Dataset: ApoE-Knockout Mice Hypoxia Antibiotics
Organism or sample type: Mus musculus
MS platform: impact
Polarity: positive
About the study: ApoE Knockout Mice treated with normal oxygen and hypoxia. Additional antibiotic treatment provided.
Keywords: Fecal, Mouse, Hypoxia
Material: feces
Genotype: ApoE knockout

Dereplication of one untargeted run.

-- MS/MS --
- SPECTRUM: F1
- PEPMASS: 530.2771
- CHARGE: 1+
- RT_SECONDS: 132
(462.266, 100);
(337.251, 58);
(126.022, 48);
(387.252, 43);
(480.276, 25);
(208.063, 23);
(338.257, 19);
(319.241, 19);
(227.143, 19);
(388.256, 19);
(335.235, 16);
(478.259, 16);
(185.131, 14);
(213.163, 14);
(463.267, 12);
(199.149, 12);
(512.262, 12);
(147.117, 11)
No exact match. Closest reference: taurohyocholic acid, CC(CCC(=O)NCCS(=O)(=O)O)C1CCC2C3C(O)C(O)C4CC(O)CCC4(C)C3CCC12C ([M+H-H2O]+ 498.2884), shifted by +31.9898 (+O2). (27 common, 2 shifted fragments) Ion formula C26H44NO8S+. The link is tentative.
Fragment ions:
- 463.267: C26H39O7+
- 387.252: C24H35O4+
- 337.251: C24H33O+
- 319.241: C24H31+
- 227.143: C16H19O+
- 213.163: C16H21+
- 208.063: C7H14NO4S+
- 199.149: C15H19+
- 147.117: C11H15+
- 126.022: C2H8NO3S+

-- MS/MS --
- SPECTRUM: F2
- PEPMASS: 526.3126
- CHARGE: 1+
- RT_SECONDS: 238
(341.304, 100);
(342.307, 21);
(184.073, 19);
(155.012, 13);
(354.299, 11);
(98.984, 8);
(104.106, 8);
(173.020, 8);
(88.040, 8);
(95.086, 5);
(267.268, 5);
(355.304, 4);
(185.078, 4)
Composition C24H49NO9P+; not identified further. Class: Glycerophospholipids.
Fragment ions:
- 354.299: C21H40NO3+
- 341.304: C21H41O3+
- 267.268: C18H35O+
- 184.073: C5H15NO4P+
- 173.020: C3H10O6P+
- 104.106: C5H14NO+
- 98.984: H4O4P+
- 95.086: C7H11+
- 88.040: C3H6NO2+

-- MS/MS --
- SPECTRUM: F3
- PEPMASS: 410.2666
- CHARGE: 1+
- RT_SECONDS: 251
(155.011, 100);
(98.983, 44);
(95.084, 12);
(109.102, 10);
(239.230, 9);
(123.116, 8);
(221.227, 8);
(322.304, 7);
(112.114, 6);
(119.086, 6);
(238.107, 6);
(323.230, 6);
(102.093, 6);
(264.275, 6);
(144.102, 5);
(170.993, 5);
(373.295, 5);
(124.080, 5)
Composition C19H41NO6P+; not identified further.
Fragment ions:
- 221.227: C16H29+
- 155.011: C3H8O5P+
- 144.102: C7H14NO2+
- 123.116: C9H15+
- 98.983: H4O4P+

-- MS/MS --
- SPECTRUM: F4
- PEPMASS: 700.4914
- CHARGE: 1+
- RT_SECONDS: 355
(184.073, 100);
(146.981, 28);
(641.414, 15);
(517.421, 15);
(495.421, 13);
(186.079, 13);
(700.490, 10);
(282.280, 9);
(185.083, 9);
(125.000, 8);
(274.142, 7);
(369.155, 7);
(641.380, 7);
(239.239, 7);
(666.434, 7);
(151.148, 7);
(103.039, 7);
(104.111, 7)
Ion C38H71NO8P+, likely [M+H]+ of C38H70NO8P; structure open. Class: Glycerophospholipids.
Fragment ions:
- 700.490: precursor
- 641.414: C35H62O8P+
- 282.280: C18H36NO+
- 274.142: C9H25NO6P+
- 184.073: C5H15NO4P+
- 151.148: C11H19+
- 125.000: C2H6O4P+
- 103.039: C4H7O3+

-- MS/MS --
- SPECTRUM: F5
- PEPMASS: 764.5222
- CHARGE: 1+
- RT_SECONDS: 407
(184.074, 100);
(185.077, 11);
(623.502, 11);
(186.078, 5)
Composition C43H75NO8P+; not identified further. Class: Glycerophospholipids.
Fragment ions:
- 623.502: C41H67O4+
- 184.074: C5H15NO4P+
